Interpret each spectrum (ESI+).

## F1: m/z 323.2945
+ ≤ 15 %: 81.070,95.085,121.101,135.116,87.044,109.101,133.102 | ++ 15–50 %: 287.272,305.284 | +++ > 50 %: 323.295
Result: Composition C21H39O2+; not identified further. RT 6.6 min.
Annotated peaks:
81.070 C6H9+
87.044 C4H7O2+
95.085 C7H11+
109.101 C8H13+
121.101 C9H13+
133.102 C10H13+
135.116 C10H15+
287.272 C21H35+
305.284 C21H37O+
323.295 C21H39O2+ (precursor)

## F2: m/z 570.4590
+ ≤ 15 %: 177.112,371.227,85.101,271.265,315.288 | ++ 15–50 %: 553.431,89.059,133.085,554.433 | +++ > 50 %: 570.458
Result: Ion C29H64NO9+, likely [M+NH4]+ of C29H60O9; structure open. Likely class: Organooxygen compounds. RT 6.6 min.
Annotated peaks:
85.101 C6H13+
89.059 C4H9O2+
133.085 C6H13O3+
177.112 C8H17O4+
371.227 C16H35O9+
553.431 C29H61O9+
570.458 C29H64NO9+ (precursor)
Chance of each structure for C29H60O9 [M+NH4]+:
CCCCCCCCCCCCCOCCOCCOCCOCCOCCOCCOCCOCCO (0.33)
CC(C)CCCCCCCCCCOCCOCCOCCOCCOCCOCCOCCOCCO (0.07)
not listed (0.60)

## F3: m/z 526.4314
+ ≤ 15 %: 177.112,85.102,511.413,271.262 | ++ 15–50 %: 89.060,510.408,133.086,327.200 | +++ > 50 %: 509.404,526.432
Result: Ion C27H60NO8+, likely [M+NH4]+ of C27H56O8; structure open. Likely class: Organooxygen compounds. RT 6.7 min.
Annotated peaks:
85.102 C6H13+
271.262 C17H35O2+
509.404 C27H57O8+
526.432 C27H60NO8+ (precursor)
Chance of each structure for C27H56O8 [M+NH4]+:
CCCCCCCCCCCCCOCCOCCOCCOCCOCCOCCOCCO (0.23)
CC(C)CCCCCCCCCCOCCOCCOCCOCCOCCOCCOCCO (0.16)
not listed (0.61)

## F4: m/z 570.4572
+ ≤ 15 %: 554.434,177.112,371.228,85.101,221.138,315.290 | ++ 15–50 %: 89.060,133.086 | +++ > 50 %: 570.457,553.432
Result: Ion C29H64NO9+, likely [M+NH4]+ of C29H60O9; structure open. Likely class: Organooxygen compounds. RT 6.7 min.
Annotated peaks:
85.101 C6H13+
89.060 C4H9O2+
133.086 C6H13O3+
177.112 C8H17O4+
221.138 C10H21O5+
371.228 C16H35O9+
553.432 C29H61O9+
570.457 C29H64NO9+ (precursor)
Chance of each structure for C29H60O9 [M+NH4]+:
CCCCCCCCCCCCCOCCOCCOCCOCCOCCOCCOCCOCCO (0.33)
CC(C)CCCCCCCCCCOCCOCCOCCOCCOCCOCCOCCOCCO (0.07)
not listed (0.60)

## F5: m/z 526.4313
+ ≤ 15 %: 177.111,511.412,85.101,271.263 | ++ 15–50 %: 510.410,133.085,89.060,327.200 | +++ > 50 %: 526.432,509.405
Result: Ion C27H60NO8+, likely [M+NH4]+ of C27H56O8; structure open. Likely class: Organooxygen compounds. RT 6.7 min.
Annotated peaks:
85.101 C6H13+
271.263 C17H35O2+
327.200 C14H31O8+
509.405 C27H57O8+
526.432 C27H60NO8+ (precursor)
Chance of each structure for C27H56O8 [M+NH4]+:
CCCCCCCCCCCCCOCCOCCOCCOCCOCCOCCOCCO (0.23)
CC(C)CCCCCCCCCCOCCOCCOCCOCCOCCOCCOCCO (0.16)
not listed (0.61)

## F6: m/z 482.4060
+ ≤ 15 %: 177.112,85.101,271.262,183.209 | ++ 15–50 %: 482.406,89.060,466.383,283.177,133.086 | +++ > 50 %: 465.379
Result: Ion C25H56NO7+, likely [M+NH4]+ of C25H52O7; structure open. RT 6.7 min.
Annotated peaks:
85.101 C6H13+
465.379 C25H53O7+
482.406 C25H56NO7+ (precursor)
Chance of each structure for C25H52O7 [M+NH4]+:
CCCCCCCCCCCCCOCCOCCOCCOCCOCCOCCO (0.33)
CC(C)CCCCCCCCCCOCCOCCOCCOCCOCCOCCO (0.15)
not listed (0.52)

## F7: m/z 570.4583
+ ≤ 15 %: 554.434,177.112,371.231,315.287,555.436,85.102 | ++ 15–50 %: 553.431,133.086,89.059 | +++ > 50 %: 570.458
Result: Ion C29H64NO9+, likely [M+NH4]+ of C29H60O9; structure open. Likely class: Organooxygen compounds. RT 6.7 min.
Annotated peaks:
85.102 C6H13+
89.059 C4H9O2+
133.086 C6H13O3+
177.112 C8H17O4+
553.431 C29H61O9+
570.458 C29H64NO9+ (precursor)
Chance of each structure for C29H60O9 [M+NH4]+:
CCCCCCCCCCCCCOCCOCCOCCOCCOCCOCCOCCOCCO (0.33)
CC(C)CCCCCCCCCCOCCOCCOCCOCCOCCOCCOCCOCCO (0.07)
not listed (0.60)

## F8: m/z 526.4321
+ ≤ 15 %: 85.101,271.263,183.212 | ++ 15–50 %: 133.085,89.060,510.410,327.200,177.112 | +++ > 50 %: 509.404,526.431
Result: Ion C27H60NO8+, likely [M+NH4]+ of C27H56O8; structure open. Likely class: Organooxygen compounds. RT 6.7 min.
Annotated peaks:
85.101 C6H13+
183.212 C13H27+
271.263 C17H35O2+
327.200 C14H31O8+
509.404 C27H57O8+
526.431 C27H60NO8+ (precursor)
Chance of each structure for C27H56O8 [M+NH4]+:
CCCCCCCCCCCCCOCCOCCOCCOCCOCCOCCOCCO (0.23)
CC(C)CCCCCCCCCCOCCOCCOCCOCCOCCOCCOCCO (0.16)
not listed (0.61)

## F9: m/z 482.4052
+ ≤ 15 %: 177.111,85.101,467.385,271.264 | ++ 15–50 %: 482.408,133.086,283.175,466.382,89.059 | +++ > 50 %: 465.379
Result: Composition C25H56NO7+; not identified further. This ion alone may not settle the call. RT 6.7 min.
Annotated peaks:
85.101 C6H13+
283.175 C12H27O7+
465.379 C25H53O7+
482.408 C25H56NO7+ (precursor)

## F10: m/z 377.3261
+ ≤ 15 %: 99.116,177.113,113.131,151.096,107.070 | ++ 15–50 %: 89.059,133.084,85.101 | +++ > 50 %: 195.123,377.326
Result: Ion C21H45O5+, likely [M+H]+ of C21H44O5; structure open. Likely class: Organooxygen compounds. RT 6.7 min.
Annotated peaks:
85.101 C6H13+
99.116 C7H15+
107.070 C4H11O3+
151.096 C6H15O4+
195.123 C8H19O5+
377.326 C21H45O5+ (precursor)
Chance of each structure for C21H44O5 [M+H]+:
2-[2-[2-(2-tridecoxyethoxy)ethoxy]ethoxy]ethanol, CCCCCCCCCCCCCOCCOCCOCCOCCO (0.43)
2-[2-[2-[2-(11-methyldodecoxy)ethoxy]ethoxy]ethoxy]ethanol, CC(C)CCCCCCCCCCOCCOCCOCCOCCO (0.05)
not listed (0.52)

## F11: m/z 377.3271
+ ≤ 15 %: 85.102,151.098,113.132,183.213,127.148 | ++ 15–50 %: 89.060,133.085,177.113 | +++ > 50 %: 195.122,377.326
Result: Ion C21H45O5+, likely [M+H]+ of C21H44O5; structure open. Likely class: Organooxygen compounds. RT 6.7 min.
Annotated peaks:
85.102 C6H13+
113.132 C8H17+
127.148 C9H19+
195.122 C8H19O5+
377.326 C21H45O5+ (precursor)
Chance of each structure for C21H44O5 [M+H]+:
2-[2-[2-(2-tridecoxyethoxy)ethoxy]ethoxy]ethanol, CCCCCCCCCCCCCOCCOCCOCCOCCO (0.43)
2-[2-[2-[2-(11-methyldodecoxy)ethoxy]ethoxy]ethoxy]ethanol, CC(C)CCCCCCCCCCOCCOCCOCCOCCO (0.05)
not listed (0.52)

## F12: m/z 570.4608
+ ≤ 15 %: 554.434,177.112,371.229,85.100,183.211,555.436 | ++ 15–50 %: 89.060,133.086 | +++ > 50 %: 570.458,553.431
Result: Ion C29H64NO9+, likely [M+NH4]+ of C29H60O9; structure open. Likely class: Organooxygen compounds. RT 6.7 min.
Annotated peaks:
85.100 C6H13+
89.060 C4H9O2+
133.086 C6H13O3+
177.112 C8H17O4+
183.211 C13H27+
371.229 C16H35O9+
553.431 C29H61O9+
570.458 C29H64NO9+ (precursor)
Chance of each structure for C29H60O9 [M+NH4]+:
CCCCCCCCCCCCCOCCOCCOCCOCCOCCOCCOCCOCCO (0.33)
CC(C)CCCCCCCCCCOCCOCCOCCOCCOCCOCCOCCOCCO (0.07)
not listed (0.60)

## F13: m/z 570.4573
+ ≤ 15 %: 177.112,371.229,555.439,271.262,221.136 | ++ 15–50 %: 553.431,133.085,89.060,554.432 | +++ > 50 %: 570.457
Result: Ion C29H64NO9+, likely [M+NH4]+ of C29H60O9; structure open. Likely class: Organooxygen compounds. RT 6.8 min.
Annotated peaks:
89.060 C4H9O2+
133.085 C6H13O3+
177.112 C8H17O4+
271.262 C17H35O2+
371.229 C16H35O9+
553.431 C29H61O9+
570.457 C29H64NO9+ (precursor)
Chance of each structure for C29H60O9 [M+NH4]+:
CCCCCCCCCCCCCOCCOCCOCCOCCOCCOCCOCCOCCO (0.33)
CC(C)CCCCCCCCCCOCCOCCOCCOCCOCCOCCOCCOCCO (0.07)
not listed (0.60)

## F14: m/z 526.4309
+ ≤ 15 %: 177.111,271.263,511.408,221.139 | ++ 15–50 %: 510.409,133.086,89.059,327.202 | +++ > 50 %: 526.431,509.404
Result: Ion C27H60NO8+, likely [M+NH4]+ of C27H56O8; structure open. Likely class: Organooxygen compounds. RT 6.8 min.
Annotated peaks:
271.263 C17H35O2+
327.202 C14H31O8+
509.404 C27H57O8+
526.431 C27H60NO8+ (precursor)
Chance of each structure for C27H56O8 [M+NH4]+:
CCCCCCCCCCCCCOCCOCCOCCOCCOCCOCCOCCO (0.23)
CC(C)CCCCCCCCCCOCCOCCOCCOCCOCCOCCOCCO (0.16)
not listed (0.61)

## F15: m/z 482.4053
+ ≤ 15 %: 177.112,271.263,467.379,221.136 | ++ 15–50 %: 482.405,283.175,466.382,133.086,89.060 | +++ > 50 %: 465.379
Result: Ion C25H56NO7+, likely [M+NH4]+ of C25H52O7; structure open. Likely class: Organooxygen compounds. RT 6.8 min.
Annotated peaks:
283.175 C12H27O7+
465.379 C25H53O7+
482.405 C25H56NO7+ (precursor)
Chance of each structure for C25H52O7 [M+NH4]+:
CCCCCCCCCCCCCOCCOCCOCCOCCOCCOCCO (0.33)
CC(C)CCCCCCCCCCOCCOCCOCCOCCOCCOCCO (0.15)
not listed (0.52)

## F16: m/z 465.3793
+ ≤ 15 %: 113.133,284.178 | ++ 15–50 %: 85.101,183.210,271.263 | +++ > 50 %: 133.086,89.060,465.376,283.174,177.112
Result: Ion C25H53O7+, likely [M+H]+ of C25H52O7; structure open. RT 6.8 min.
Annotated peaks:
85.101 C6H13+
113.133 C8H17+
183.210 C13H27+
271.263 C17H35O2+
283.174 C12H27O7+
465.376 C25H53O7+ (precursor)
Chance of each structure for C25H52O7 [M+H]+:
CCCCCCCCCCCCCOCCOCCOCCOCCOCCOCCO (0.34)
CC(C)CCCCCCCCCCOCCOCCOCCOCCOCCOCCO (0.13)
not listed (0.53)

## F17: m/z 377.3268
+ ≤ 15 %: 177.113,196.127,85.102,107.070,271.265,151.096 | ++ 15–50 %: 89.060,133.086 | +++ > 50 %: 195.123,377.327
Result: Composition C21H45O5+; not identified further. Likely class: Organooxygen compounds. RT 6.8 min.
Annotated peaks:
85.102 C6H13+
107.070 C4H11O3+
151.096 C6H15O4+
195.123 C8H19O5+
377.327 C21H45O5+ (precursor)

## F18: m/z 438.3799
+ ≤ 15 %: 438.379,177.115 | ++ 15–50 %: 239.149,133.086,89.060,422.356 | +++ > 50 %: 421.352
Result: Ion C23H52NO6+, likely [M+NH4]+ of C23H48O6; structure open. Likely class: Organooxygen compounds. RT 6.8 min.
Annotated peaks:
239.149 C10H23O6+
421.352 C23H49O6+
438.379 C23H52NO6+ (precursor)
Chance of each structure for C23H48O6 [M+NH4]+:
2-[2-[2-[2-(2-tridecoxyethoxy)ethoxy]ethoxy]ethoxy]ethanol, CCCCCCCCCCCCCOCCOCCOCCOCCOCCO (0.37)
CCCCCCCCCCC(C)COCCOCCOCCOCCOCCO (in silico) (0.03)
not listed (0.60)

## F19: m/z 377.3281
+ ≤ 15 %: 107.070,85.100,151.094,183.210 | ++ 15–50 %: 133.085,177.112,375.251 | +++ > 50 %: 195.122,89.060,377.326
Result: Ion C21H45O5+, likely [M+H]+ of C21H44O5; structure open. Likely class: Organooxygen compounds. RT 6.8 min.
Annotated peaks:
85.100 C6H13+
107.070 C4H11O3+
183.210 C13H27+
195.122 C8H19O5+
377.326 C21H45O5+ (precursor)
Chance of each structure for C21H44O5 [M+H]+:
2-[2-[2-(2-tridecoxyethoxy)ethoxy]ethoxy]ethanol, CCCCCCCCCCCCCOCCOCCOCCOCCO (0.43)
2-[2-[2-[2-(11-methyldodecoxy)ethoxy]ethoxy]ethoxy]ethanol, CC(C)CCCCCCCCCCOCCOCCOCCOCCO (0.05)
not listed (0.52)

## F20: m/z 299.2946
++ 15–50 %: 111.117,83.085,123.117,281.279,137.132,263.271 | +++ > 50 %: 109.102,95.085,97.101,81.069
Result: Composition C19H39O2+; not identified further. RT 6.9 min.
Annotated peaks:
81.069 C6H9+
83.085 C6H11+
95.085 C7H11+
97.101 C7H13+
109.102 C8H13+
111.117 C8H15+
123.117 C9H15+
137.132 C10H17+

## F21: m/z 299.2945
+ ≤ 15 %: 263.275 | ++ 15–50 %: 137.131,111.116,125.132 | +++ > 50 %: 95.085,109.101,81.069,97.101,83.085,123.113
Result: Composition C19H39O2+; not identified further. RT 6.9 min.
Annotated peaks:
81.069 C6H9+
83.085 C6H11+
95.085 C7H11+
97.101 C7H13+
109.101 C8H13+
111.116 C8H15+
125.132 C9H17+

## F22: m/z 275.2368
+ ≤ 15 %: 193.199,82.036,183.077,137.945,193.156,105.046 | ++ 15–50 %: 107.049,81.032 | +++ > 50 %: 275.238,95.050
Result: Composition C19H31O+; not identified further. RT 6.9 min.
Annotated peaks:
95.050 C6H7O+
107.049 C7H7O+
275.238 C19H31O+ (precursor)
Chance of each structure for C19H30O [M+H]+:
1-ethoxy-4-(4-pentylcyclohexyl)benzene, CCCCCC1CCC(c2ccc(OCC)cc2)CC1 (0.17)
not listed (0.83)

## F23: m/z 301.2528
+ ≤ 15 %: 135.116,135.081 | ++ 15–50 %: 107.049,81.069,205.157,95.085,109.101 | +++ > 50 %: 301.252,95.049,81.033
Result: Composition C21H33O+; not identified further. RT 7.0 min.
Annotated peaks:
81.033 C5H5O+
81.069 C6H9+
95.049 C6H7O+
95.085 C7H11+
107.049 C7H7O+
109.101 C8H13+
135.081 C9H11O+
135.116 C10H15+
301.252 C21H33O+ (precursor)

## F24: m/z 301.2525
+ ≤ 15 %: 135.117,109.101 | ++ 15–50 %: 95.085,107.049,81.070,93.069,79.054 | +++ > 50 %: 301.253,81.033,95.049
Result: Composition C21H33O+; not identified further. RT 7.1 min.
Annotated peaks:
79.054 C6H7+
81.033 C5H5O+
81.070 C6H9+
93.069 C7H9+
95.049 C6H7O+
95.085 C7H11+
107.049 C7H7O+
109.101 C8H13+
135.117 C10H15+
301.253 C21H33O+ (precursor)

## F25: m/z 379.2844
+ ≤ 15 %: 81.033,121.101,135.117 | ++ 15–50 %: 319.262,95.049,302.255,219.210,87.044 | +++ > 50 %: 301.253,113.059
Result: Composition C23H39O4+; not identified further. RT 7.1 min.
Annotated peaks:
81.033 C5H5O+
87.044 C4H7O2+
95.049 C6H7O+
113.059 C6H9O2+
121.101 C9H13+
135.117 C10H15+
219.210 C16H27+
301.253 C21H33O+
319.262 C21H35O2+

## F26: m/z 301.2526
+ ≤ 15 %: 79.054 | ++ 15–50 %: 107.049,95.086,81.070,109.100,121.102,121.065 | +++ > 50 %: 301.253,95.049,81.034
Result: Composition C21H33O+; not identified further. RT 7.1 min.
Annotated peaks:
79.054 C6H7+
81.034 C5H5O+
81.070 C6H9+
95.049 C6H7O+
95.086 C7H11+
107.049 C7H7O+
121.065 C8H9O+
121.102 C9H13+
301.253 C21H33O+ (precursor)

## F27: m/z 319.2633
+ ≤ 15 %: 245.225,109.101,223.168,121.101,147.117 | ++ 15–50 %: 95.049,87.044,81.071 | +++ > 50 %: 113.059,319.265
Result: Composition C21H35O2+; not identified further. Possibly an in-source product of F25. RT 7.1 min.
Annotated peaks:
81.071 C6H9+
87.044 C4H7O2+
95.049 C6H7O+
109.101 C8H13+
113.059 C6H9O2+
121.101 C9H13+
147.117 C11H15+
319.265 C21H35O2+ (precursor)

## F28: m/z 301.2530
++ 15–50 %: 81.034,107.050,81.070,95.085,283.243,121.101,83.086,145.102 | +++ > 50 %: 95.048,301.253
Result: Composition C21H33O+; not identified further. RT 7.1 min.
Annotated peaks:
81.034 C5H5O+
81.070 C6H9+
83.086 C6H11+
95.048 C6H7O+
95.085 C7H11+
107.050 C7H7O+
121.101 C9H13+
145.102 C11H13+
283.243 C21H31+
301.253 C21H33O+ (precursor)

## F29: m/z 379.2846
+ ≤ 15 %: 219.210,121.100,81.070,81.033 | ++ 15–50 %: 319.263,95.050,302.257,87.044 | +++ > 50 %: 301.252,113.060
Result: Composition C23H39O4+; not identified further. RT 7.1 min.
Annotated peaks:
81.033 C5H5O+
81.070 C6H9+
87.044 C4H7O2+
95.050 C6H7O+
113.060 C6H9O2+
219.210 C16H27+
301.252 C21H33O+
319.263 C21H35O2+

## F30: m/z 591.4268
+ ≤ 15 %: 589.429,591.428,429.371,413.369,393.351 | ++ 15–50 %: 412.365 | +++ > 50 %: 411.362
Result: Ion C35H59O7+, likely [M+H]+ of C35H58O7; structure open. RT 7.1 min.
Annotated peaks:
393.351 C29H45+
411.362 C29H47O+
429.371 C29H49O2+
591.428 C35H59O7+ (precursor)
Chance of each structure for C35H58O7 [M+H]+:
CCC(CCC(C)C1CCC2C3C(=O)C=C4CC(OC5OC(CO)C(O)C(O)C5O)CCC4(C)C3CCC12C)C(C)C (0.47)
not listed (0.53)

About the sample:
Source: Homo sapiens
Mass spectrometer: maXis
Material: feces
Title: Danone fermentation study
